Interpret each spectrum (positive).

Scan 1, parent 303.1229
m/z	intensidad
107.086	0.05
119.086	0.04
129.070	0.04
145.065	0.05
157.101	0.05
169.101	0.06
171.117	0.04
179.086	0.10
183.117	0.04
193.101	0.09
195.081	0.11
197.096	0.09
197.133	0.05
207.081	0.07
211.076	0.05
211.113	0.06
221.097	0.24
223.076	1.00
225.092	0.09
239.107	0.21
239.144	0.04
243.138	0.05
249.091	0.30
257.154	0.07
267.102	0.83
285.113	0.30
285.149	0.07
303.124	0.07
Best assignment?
The ion is C17H19O5+. Confidence 1.00. RT = 6.3 min.
Fragment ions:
303.124: C17H19O5+ (precursor)
285.113: C17H17O4+ (loss of H2O)
267.102: C17H15O3+ (loss of 2 H2O)
249.091: C17H13O2+ (loss of 3 H2O)
239.107: C16H15O2+ (loss of CH2O2 + H2O)
225.092: C15H13O2+ (loss of C2H6O3)
223.076: C15H11O2+ (loss of C2H8O3)
221.097: C16H13O+ (loss of CH6O4)
211.113: C15H15O+ (loss of C2H4O4)
211.076: C14H11O2+ (loss of C3H8O3)
207.081: C15H11O+ (loss of C2H8O4)
197.133: C15H17+ (loss of C2H2O5)
197.096: C14H13O+ (loss of C3H6O4)
195.081: C14H11O+ (loss of C3H8O4)
193.101: C15H13+ (loss of C2H6O5)
183.117: C14H15+ (loss of C3H4O5)
179.086: C14H11+ (loss of C3H8O5)
171.117: C13H15+ (loss of C4H4O5)
169.101: C13H13+ (loss of C4H6O5)
157.101: C12H13+ (loss of C5H6O5)
145.065: C10H9O+ (loss of C7H10O4)
129.070: C10H9+ (loss of C7H10O5)
119.086: C9H11+ (loss of C8H8O5)
107.086: C8H11+ (loss of C9H8O5)

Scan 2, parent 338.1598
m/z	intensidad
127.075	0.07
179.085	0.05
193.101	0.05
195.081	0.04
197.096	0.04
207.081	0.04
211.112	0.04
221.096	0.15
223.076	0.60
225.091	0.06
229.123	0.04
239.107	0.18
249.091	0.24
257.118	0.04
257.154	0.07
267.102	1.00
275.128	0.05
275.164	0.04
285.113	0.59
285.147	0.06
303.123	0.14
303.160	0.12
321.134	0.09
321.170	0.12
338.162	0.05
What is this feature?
Likely formula C17H20O6 ([M+NH4]+, ion C17H24NO6+). Confidence 0.98. RT = 6.3 min.
Fragment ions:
338.162: C17H24NO6+ (precursor)
321.134: C17H21O6+ (loss of NH3)
303.123: C17H19O5+ (loss of H2O + NH3)
285.113: C17H17O4+ (loss of 2 H2O + NH3)
275.128: C16H19O4+ (loss of CH5NO2)
267.102: C17H15O3+ (loss of H9NO3)
257.118: C16H17O3+ (loss of CH7NO3)
249.091: C17H13O2+ (loss of H11NO4)
239.107: C16H15O2+ (loss of CH9NO4)
225.091: C15H13O2+ (loss of C2H11NO4)
223.076: C15H11O2+ (loss of C2H13NO4)
221.096: C16H13O+ (loss of CH11NO5)
195.081: C14H11O+ (loss of C3H13NO5)
193.101: C15H13+ (loss of C2H11NO6)
179.085: C14H11+ (loss of C3H13NO6)
127.075: C7H11O2+

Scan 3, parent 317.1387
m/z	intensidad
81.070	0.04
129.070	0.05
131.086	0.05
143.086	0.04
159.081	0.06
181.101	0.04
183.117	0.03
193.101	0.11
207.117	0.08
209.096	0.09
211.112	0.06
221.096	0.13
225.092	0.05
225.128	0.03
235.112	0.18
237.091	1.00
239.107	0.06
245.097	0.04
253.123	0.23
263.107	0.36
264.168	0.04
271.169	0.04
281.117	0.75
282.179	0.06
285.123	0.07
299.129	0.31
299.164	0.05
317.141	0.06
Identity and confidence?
The ion is C18H21O5+. Confidence 1.00. RT = 6.4 min.
Fragment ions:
317.141: C18H21O5+ (precursor)
299.129: C18H19O4+ (loss of H2O)
281.117: C18H17O3+ (loss of 2 H2O)
263.107: C18H15O2+ (loss of 3 H2O)
253.123: C17H17O2+ (loss of CH2O2 + H2O)
239.107: C16H15O2+ (loss of C2H6O3)
237.091: C16H13O2+ (loss of C2H8O3)
235.112: C17H15O+ (loss of CH6O4)
225.092: C15H13O2+ (loss of C3H8O3)
221.096: C16H13O+ (loss of C2H8O4)
211.112: C15H15O+ (loss of C3H6O4)
209.096: C15H13O+ (loss of C3H8O4)
207.117: C16H15+ (loss of C2H6O5)
193.101: C15H13+ (loss of C3H8O5)
159.081: C11H11O+ (loss of C7H10O4)
143.086: C11H11+ (loss of C7H10O5)
131.086: C10H11+ (loss of C8H10O5)
129.070: C10H9+ (loss of C8H12O5)

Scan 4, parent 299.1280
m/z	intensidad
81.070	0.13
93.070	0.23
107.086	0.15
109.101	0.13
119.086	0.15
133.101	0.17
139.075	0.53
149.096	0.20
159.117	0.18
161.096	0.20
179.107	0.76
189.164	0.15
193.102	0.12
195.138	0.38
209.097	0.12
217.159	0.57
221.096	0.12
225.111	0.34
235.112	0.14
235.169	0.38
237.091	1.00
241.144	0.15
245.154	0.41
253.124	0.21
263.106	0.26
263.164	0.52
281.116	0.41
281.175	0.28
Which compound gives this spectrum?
The ion is C18H19O4+. Confidence 1.00. RT = 6.4 min.
Fragment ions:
263.106: C18H15O2+ (loss of 2 H2O)
237.091: C16H13O2+ (loss of C2H6O2)
235.112: C17H15O+ (loss of CH2O2 + H2O)
221.096: C16H13O+ (loss of C2H6O3)
209.097: C15H13O+ (loss of C3H6O3)
193.102: C15H13+ (loss of C3H6O4)
179.107: C11H15O2+ (loss of C7H4O2)
161.096: C11H13O+ (loss of C7H6O3)
159.117: C12H15+ (loss of C6H4O4)
149.096: C10H13O+ (loss of C8H6O3)
139.075: C8H11O2+ (loss of C10H8O2)
133.101: C10H13+ (loss of C8H6O4)
119.086: C9H11+ (loss of C9H8O4)
109.101: C8H13+ (loss of C10H6O4)
107.086: C8H11+ (loss of C10H8O4)
93.070: C7H9+
81.070: C6H9+

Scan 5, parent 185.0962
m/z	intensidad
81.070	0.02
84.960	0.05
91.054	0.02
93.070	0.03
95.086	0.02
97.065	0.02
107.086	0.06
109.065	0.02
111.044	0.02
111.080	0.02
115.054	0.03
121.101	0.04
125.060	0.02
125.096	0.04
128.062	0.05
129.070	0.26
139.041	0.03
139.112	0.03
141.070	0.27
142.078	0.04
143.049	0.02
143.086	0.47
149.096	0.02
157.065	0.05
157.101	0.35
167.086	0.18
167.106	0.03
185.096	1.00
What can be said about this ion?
The ion is C13H13O+. Confidence 1.00. RT = 6.5 min.
Fragment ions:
185.096: C13H13O+ (precursor)
167.086: C13H11+ (loss of H2O)
157.101: C12H13+ (loss of CO)
157.065: C11H9O+ (loss of C2H4)
143.086: C11H11+ (loss of C2H2O)
143.049: C10H7O+ (loss of C3H6)
141.070: C11H9+ (loss of C2H4O)
129.070: C10H9+ (loss of C3H4O)
128.062: C10H8+•
115.054: C9H7+ (loss of C4H6O)
93.070: C7H9+ (loss of C6H4O)

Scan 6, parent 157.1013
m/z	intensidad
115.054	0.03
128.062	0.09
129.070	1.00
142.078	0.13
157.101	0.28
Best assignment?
The ion is C12H13+. Confidence 1.00. RT = 6.6 min.
Fragment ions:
157.101: C12H13+ (precursor)
142.078: C11H10+•
129.070: C10H9+ (loss of C2H4)

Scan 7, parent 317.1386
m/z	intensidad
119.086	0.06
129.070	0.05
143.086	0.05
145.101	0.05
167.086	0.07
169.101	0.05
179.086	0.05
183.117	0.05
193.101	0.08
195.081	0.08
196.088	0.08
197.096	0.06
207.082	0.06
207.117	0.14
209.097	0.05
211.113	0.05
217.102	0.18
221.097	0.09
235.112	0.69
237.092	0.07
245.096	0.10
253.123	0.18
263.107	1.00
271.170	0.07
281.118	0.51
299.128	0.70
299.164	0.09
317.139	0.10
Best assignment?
The ion is C18H21O5+. Confidence 1.00. RT = 6.8 min.
Fragment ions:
317.139: C18H21O5+ (precursor)
299.128: C18H19O4+ (loss of H2O)
281.118: C18H17O3+ (loss of 2 H2O)
263.107: C18H15O2+ (loss of 3 H2O)
253.123: C17H17O2+ (loss of CH2O2 + H2O)
245.096: C18H13O+ (loss of H8O4)
237.092: C16H13O2+ (loss of C2H8O3)
235.112: C17H15O+ (loss of CH6O4)
221.097: C16H13O+ (loss of C2H8O4)
217.102: C17H13+ (loss of CH8O5)
211.113: C15H15O+ (loss of C3H6O4)
209.097: C15H13O+ (loss of C3H8O4)
207.117: C16H15+ (loss of C2H6O5)
197.096: C14H13O+ (loss of C4H8O4)
195.081: C14H11O+ (loss of C4H10O4)
193.101: C15H13+ (loss of C3H8O5)
183.117: C14H15+ (loss of C4H6O5)
179.086: C14H11+ (loss of C4H10O5)
169.101: C13H13+ (loss of C5H8O5)
167.086: C13H11+ (loss of C5H10O5)
145.101: C11H13+ (loss of C7H8O5)
143.086: C11H11+ (loss of C7H10O5)
129.070: C10H9+ (loss of C8H12O5)
119.086: C9H11+ (loss of C9H10O5)

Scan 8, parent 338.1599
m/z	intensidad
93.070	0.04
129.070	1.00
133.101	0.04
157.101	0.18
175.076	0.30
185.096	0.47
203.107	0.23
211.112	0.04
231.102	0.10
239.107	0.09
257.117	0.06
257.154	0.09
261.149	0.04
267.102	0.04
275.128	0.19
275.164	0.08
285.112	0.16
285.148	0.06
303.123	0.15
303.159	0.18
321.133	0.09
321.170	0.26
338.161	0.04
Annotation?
Likely formula C17H20O6 ([M+NH4]+, ion C17H24NO6+). Confidence 0.96. RT = 6.8 min.
Fragment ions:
338.161: C17H24NO6+ (precursor)
321.133: C17H21O6+ (loss of NH3)
303.123: C17H19O5+ (loss of H2O + NH3)
285.112: C17H17O4+ (loss of 2 H2O + NH3)
275.128: C16H19O4+ (loss of CH5NO2)
257.117: C16H17O3+ (loss of CH7NO3)
239.107: C16H15O2+ (loss of CH9NO4)
231.102: C14H15O3+ (loss of C3H9NO3)
211.112: C15H15O+ (loss of C2H9NO5)
203.107: C13H15O2+ (loss of C4H9NO4)
185.096: C13H13O+ (loss of C4H11NO5)
175.076: C11H11O2+ (loss of C6H13NO4)
157.101: C12H13+ (loss of C5H11NO6)
129.070: C10H9+
93.070: C7H9+

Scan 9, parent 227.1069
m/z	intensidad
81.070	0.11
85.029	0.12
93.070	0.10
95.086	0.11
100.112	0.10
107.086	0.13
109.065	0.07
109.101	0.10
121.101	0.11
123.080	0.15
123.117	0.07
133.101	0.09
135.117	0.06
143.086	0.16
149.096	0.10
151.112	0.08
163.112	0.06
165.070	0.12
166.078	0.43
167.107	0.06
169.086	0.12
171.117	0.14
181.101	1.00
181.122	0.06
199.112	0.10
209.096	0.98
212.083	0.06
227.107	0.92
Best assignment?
The ion is C15H15O2+. Confidence 1.00. RT = 6.9 min.
Fragment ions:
227.107: C15H15O2+ (precursor)
209.096: C15H13O+ (loss of H2O)
199.112: C14H15O+ (loss of CO)
181.101: C14H13+ (loss of CH2O2)
171.117: C13H15+ (loss of C2O2)
166.078: C13H10+•
165.070: C13H9+ (loss of C2H6O2)
143.086: C11H11+ (loss of C4H4O2)
123.080: C8H11O+ (loss of C7H4O)
109.065: C7H9O+ (loss of C8H6O)
107.086: C8H11+ (loss of C7H4O2)
95.086: C7H11+ (loss of C8H4O2)
93.070: C7H9+ (loss of C8H6O2)
85.029: C4H5O2+ (loss of C11H10)
81.070: C6H9+ (loss of C9H6O2)

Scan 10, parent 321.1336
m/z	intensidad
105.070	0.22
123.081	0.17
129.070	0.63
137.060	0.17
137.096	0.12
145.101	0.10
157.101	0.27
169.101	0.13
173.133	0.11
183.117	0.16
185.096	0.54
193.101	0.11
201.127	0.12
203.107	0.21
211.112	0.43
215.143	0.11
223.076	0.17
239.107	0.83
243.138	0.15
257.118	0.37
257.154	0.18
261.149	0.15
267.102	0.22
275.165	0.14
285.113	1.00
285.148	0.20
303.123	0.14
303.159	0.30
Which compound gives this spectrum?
The ion is C17H21O6+. Confidence 1.00. RT = 7.0 min.
Fragment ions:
303.123: C17H19O5+ (loss of H2O)
285.113: C17H17O4+ (loss of 2 H2O)
267.102: C17H15O3+ (loss of 3 H2O)
257.118: C16H17O3+ (loss of CH2O2 + H2O)
243.138: C16H19O2+ (loss of CH2O4)
239.107: C16H15O2+ (loss of CH6O4)
223.076: C15H11O2+ (loss of C2H10O4)
215.143: C15H19O+ (loss of C2H2O5)
211.112: C15H15O+ (loss of C2H6O5)
203.107: C13H15O2+ (loss of C4H6O4)
201.127: C14H17O+ (loss of C3H4O5)
193.101: C15H13+ (loss of C2H8O6)
185.096: C13H13O+ (loss of C4H8O5)
183.117: C14H15+ (loss of C3H6O6)
173.133: C13H17+ (loss of C4H4O6)
169.101: C13H13+ (loss of C4H8O6)
157.101: C12H13+ (loss of C5H8O6)
145.101: C11H13+ (loss of C6H8O6)
137.096: C9H13O+ (loss of C8H8O5)
137.060: C8H9O2+ (loss of C9H12O4)
129.070: C10H9+ (loss of C7H12O6)
123.081: C8H11O+ (loss of C9H10O5)
105.070: C8H9+

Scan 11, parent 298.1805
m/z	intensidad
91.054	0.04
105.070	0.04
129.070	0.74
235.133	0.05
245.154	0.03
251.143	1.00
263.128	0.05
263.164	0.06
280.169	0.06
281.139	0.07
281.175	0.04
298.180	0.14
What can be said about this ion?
The ion is C19H24NO2+. Confidence 1.00. RT = 7.1 min.
Fragment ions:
298.180: C19H24NO2+ (precursor)
251.143: C18H19O+ (loss of CH5NO)
129.070: C10H9+ (loss of C9H15NO2)
105.070: C8H9+ (loss of C11H15NO2)

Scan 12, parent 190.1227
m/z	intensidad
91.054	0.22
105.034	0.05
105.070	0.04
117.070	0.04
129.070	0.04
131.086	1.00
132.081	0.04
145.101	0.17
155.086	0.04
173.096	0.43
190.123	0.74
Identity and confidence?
The ion is C12H16NO+. Confidence 1.00. RT = 7.2 min.
Fragment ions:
190.123: C12H16NO+ (precursor)
173.096: C12H13O+ (loss of NH3)
155.086: C12H11+ (loss of H2O + NH3)
145.101: C11H13+ (loss of CH3NO)
132.081: C9H10N+ (loss of C3H6O)
131.086: C10H11+ (loss of C2H5NO)
105.070: C8H9+ (loss of C4H7NO)
105.034: C7H5O+ (loss of C5H11N)
91.054: C7H7+ (loss of C5H9NO)

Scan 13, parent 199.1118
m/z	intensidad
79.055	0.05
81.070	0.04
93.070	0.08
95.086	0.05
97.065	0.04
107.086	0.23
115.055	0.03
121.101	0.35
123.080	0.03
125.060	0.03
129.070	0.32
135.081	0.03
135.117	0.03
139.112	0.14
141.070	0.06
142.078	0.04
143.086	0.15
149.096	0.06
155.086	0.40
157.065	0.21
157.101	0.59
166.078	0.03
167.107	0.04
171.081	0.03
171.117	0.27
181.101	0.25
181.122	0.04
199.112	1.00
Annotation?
The ion is C14H15O+. Confidence 1.00. RT = 7.3 min.
Fragment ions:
199.112: C14H15O+ (precursor)
181.101: C14H13+ (loss of H2O)
171.117: C13H15+ (loss of CO)
171.081: C12H11O+ (loss of C2H4)
157.101: C12H13+ (loss of C2H2O)
157.065: C11H9O+ (loss of C3H6)
155.086: C12H11+ (loss of C2H4O)
149.096: C10H13O+ (loss of C4H2)
143.086: C11H11+ (loss of C3H4O)
141.070: C11H9+ (loss of C3H6O)
135.081: C9H11O+ (loss of C5H4)
129.070: C10H9+ (loss of C4H6O)
123.080: C8H11O+ (loss of C6H4)
115.055: C9H7+ (loss of C5H8O)
107.086: C8H11+ (loss of C6H4O)
97.065: C6H9O+ (loss of C8H6)
95.086: C7H11+ (loss of C7H4O)
93.070: C7H9+ (loss of C7H6O)
81.070: C6H9+ (loss of C8H6O)
79.055: C6H7+ (loss of C8H8O)

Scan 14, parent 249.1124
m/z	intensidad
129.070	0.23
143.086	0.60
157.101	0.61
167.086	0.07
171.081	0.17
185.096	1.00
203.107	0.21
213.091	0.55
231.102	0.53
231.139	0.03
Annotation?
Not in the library, but it fragments like Lactucin (C=C1C(=O)OC2C3C(CO)=CC(=O)C3=C(C)CC(O)C12) offset by -27.9949 = -CO. 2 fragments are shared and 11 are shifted. That gives C14H16O4 ([M+H]+). Treat the relationship as a lead only. RT = 7.3 min.
Fragment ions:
231.102: C14H15O3+ (loss of H2O)
213.091: C14H13O2+ (loss of 2 H2O)
203.107: C13H15O2+ (loss of CH2O2)
185.096: C13H13O+ (loss of CH2O2 + H2O)
171.081: C12H11O+ (loss of C2H6O3)
167.086: C13H11+ (loss of CH6O4)
157.101: C12H13+ (loss of C2H4O4)
143.086: C11H11+ (loss of C3H6O4)
129.070: C10H9+ (loss of C4H8O4)

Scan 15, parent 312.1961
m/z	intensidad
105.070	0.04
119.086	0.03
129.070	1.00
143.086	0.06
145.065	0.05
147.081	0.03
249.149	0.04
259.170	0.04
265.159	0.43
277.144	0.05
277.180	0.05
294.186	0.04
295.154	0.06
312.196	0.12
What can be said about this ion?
The ion is C20H26NO2+. Confidence 1.00. RT = 7.4 min.
Fragment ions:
312.196: C20H26NO2+ (precursor)
265.159: C19H21O+ (loss of CH5NO)
259.170: C17H23O2+ (loss of C3H3N)
145.065: C10H9O+ (loss of C10H17NO)
143.086: C11H11+ (loss of C9H15NO2)
129.070: C10H9+ (loss of C10H17NO2)
105.070: C8H9+

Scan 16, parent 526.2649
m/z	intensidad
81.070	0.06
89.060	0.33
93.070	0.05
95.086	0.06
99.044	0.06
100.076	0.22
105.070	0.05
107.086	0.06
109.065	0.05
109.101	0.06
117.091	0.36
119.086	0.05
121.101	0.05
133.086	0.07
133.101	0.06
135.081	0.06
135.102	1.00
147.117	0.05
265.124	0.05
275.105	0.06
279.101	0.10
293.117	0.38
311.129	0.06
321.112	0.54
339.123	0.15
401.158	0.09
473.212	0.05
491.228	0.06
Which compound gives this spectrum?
The ion is C26H40NO10+. Confidence 0.91. RT = 7.4 min.
Fragment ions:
491.228: C26H35O9+ (loss of H2O + NH3)
279.101: C18H15O3+
147.117: C11H15+
135.102: C6H15O3+
135.081: C9H11O+
133.101: C10H13+
133.086: C6H13O3+
121.101: C9H13+
119.086: C9H11+
117.091: C6H13O2+
109.101: C8H13+
109.065: C7H9O+
107.086: C8H11+
105.070: C8H9+
99.044: C5H7O2+
95.086: C7H11+
93.070: C7H9+
89.060: C4H9O2+
81.070: C6H9+

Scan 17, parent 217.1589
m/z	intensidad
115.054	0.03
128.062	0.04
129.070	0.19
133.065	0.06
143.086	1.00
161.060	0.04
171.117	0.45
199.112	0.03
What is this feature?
The ion is C15H21O+. Confidence 1.00. RT = 7.5 min.
Fragment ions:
171.117: C13H15+ (loss of C2H6O)
143.086: C11H11+ (loss of C4H10O)
133.065: C9H9O+ (loss of C6H12)
129.070: C10H9+ (loss of C5H12O)

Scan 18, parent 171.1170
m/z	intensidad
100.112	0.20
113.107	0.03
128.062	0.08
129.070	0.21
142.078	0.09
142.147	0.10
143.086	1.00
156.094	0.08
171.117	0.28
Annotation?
The ion is C13H15+. Confidence 0.99. RT = 7.6 min.
Fragment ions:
171.117: C13H15+ (precursor)
143.086: C11H11+ (loss of C2H4)
129.070: C10H9+ (loss of C3H6)

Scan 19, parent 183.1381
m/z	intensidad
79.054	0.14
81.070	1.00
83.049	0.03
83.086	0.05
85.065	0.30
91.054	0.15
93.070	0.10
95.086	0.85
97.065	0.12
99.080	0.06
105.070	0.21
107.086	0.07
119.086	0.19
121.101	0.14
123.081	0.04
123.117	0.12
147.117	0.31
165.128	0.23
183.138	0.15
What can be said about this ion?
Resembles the [M+H-H2O]+ spectrum of 10-Hydroxydecanoic acid (O=C(O)CCCCCCCCCO, m/z 171.1380); the precursor differs by +C. (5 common, 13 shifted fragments) That gives C11H19O2+. The formula is firmer than the structure. RT = 7.8 min.
Fragment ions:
183.138: C11H19O2+ (precursor)
165.128: C11H17O+ (loss of H2O)
147.117: C11H15+ (loss of 2 H2O)
123.117: C9H15+ (loss of C2H4O2)
123.081: C8H11O+ (loss of C3H8O)
121.101: C9H13+ (loss of C2H6O2)
119.086: C9H11+ (loss of C2H8O2)
107.086: C8H11+ (loss of C3H8O2)
105.070: C8H9+ (loss of C3H10O2)
99.080: C6H11O+ (loss of C5H8O)
97.065: C6H9O+ (loss of C5H10O)
95.086: C7H11+ (loss of C4H8O2)
93.070: C7H9+ (loss of C4H10O2)
91.054: C7H7+ (loss of C4H12O2)
85.065: C5H9O+ (loss of C6H10O)
83.086: C6H11+ (loss of C5H8O2)
83.049: C5H7O+ (loss of C6H12O)
81.070: C6H9+ (loss of C5H10O2)
79.054: C6H7+ (loss of C5H12O2)

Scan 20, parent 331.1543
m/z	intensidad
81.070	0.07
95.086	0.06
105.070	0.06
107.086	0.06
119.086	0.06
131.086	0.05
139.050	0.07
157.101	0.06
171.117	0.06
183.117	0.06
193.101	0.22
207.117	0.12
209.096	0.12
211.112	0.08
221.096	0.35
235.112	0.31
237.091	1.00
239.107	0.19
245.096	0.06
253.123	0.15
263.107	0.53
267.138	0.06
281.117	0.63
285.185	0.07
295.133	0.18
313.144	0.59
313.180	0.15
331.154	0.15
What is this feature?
The ion is C19H23O5+. Confidence 1.00. RT = 7.8 min.
Fragment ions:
331.154: C19H23O5+ (precursor)
313.144: C19H21O4+ (loss of H2O)
295.133: C19H19O3+ (loss of 2 H2O)
281.117: C18H17O3+ (loss of CH6O2)
267.138: C18H19O2+ (loss of CH2O2 + H2O)
263.107: C18H15O2+ (loss of CH8O3)
253.123: C17H17O2+ (loss of C2H6O3)
245.096: C18H13O+ (loss of CH10O4)
239.107: C16H15O2+ (loss of C3H8O3)
237.091: C16H13O2+ (loss of C3H10O3)
235.112: C17H15O+ (loss of C2H8O4)
221.096: C16H13O+ (loss of C3H10O4)
211.112: C15H15O+ (loss of C4H8O4)
209.096: C15H13O+ (loss of C4H10O4)
207.117: C16H15+ (loss of C3H8O5)
193.101: C15H13+ (loss of C4H10O5)
183.117: C14H15+ (loss of C5H8O5)
171.117: C13H15+ (loss of C6H8O5)
157.101: C12H13+ (loss of C7H10O5)
131.086: C10H11+
119.086: C9H11+
107.086: C8H11+
105.070: C8H9+
95.086: C7H11+
81.070: C6H9+

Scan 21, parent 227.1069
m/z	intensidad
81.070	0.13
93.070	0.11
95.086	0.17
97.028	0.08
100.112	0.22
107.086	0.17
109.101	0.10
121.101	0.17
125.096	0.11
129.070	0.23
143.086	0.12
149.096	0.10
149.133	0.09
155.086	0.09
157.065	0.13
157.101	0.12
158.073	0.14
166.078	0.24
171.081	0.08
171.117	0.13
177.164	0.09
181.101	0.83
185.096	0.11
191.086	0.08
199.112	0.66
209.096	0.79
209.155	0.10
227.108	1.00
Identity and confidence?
The ion is C15H15O2+. Confidence 1.00. RT = 7.9 min.
Fragment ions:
227.108: C15H15O2+ (precursor)
209.096: C15H13O+ (loss of H2O)
199.112: C14H15O+ (loss of CO)
191.086: C15H11+ (loss of 2 H2O)
185.096: C13H13O+ (loss of C2H2O)
181.101: C14H13+ (loss of CH2O2)
171.117: C13H15+ (loss of C2O2)
171.081: C12H11O+ (loss of C3H4O)
166.078: C13H10+•
158.073: C11H10O+•
157.101: C12H13+ (loss of C3H2O2)
157.065: C11H9O+ (loss of C4H6O)
155.086: C12H11+ (loss of C3H4O2)
143.086: C11H11+ (loss of C4H4O2)
129.070: C10H9+ (loss of C5H6O2)
107.086: C8H11+ (loss of C7H4O2)
97.028: C5H5O2+ (loss of C10H10)
95.086: C7H11+ (loss of C8H4O2)
93.070: C7H9+ (loss of C8H6O2)
81.070: C6H9+ (loss of C9H6O2)

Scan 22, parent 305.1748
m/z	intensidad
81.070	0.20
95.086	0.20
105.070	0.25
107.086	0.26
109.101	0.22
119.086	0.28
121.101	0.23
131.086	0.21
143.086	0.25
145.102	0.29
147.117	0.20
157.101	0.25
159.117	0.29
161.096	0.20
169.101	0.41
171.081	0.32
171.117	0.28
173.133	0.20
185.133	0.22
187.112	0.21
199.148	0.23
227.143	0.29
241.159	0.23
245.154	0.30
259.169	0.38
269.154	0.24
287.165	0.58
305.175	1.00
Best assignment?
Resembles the [M+H]+ spectrum of Damsin (C=C1C(=O)OC2C1CCC(C)C1CCC(=O)C12C, m/z 249.1485); the precursor differs by +C3H4O. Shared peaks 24, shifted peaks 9. Formula C18H24O4, [M+H]+. The formula is firmer than the structure. RT = 8.0 min.
Fragment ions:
305.175: C18H25O4+ (precursor)
287.165: C18H23O3+ (loss of H2O)
269.154: C18H21O2+ (loss of 2 H2O)
259.169: C17H23O2+ (loss of CH2O2)
245.154: C16H21O2+ (loss of C2H4O2)
241.159: C17H21O+ (loss of CH2O2 + H2O)
227.143: C16H19O+ (loss of C2H6O3)
187.112: C13H15O+ (loss of C5H10O3)
185.133: C14H17+ (loss of C4H8O4)
171.117: C13H15+ (loss of C5H10O4)
171.081: C12H11O+ (loss of C6H14O3)
169.101: C13H13+ (loss of C5H12O4)
161.096: C11H13O+ (loss of C7H12O3)
159.117: C12H15+ (loss of C6H10O4)
157.101: C12H13+ (loss of C6H12O4)
147.117: C11H15+ (loss of C7H10O4)
145.102: C11H13+ (loss of C7H12O4)
143.086: C11H11+ (loss of C7H14O4)
131.086: C10H11+ (loss of C8H14O4)
121.101: C9H13+ (loss of C9H12O4)
119.086: C9H11+ (loss of C9H14O4)
107.086: C8H11+ (loss of C10H14O4)
105.070: C8H9+
95.086: C7H11+
81.070: C6H9+

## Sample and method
Source given for the study: environmental samples
Mass spectrometer: Q Exactive
Study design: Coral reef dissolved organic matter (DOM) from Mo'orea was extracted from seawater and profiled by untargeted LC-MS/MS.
Setting: coral reef, Mo'orea
Material: seawater DOM (PPL extract)
Method: Q Exactive LC-MS/MS, PPL extract
Project: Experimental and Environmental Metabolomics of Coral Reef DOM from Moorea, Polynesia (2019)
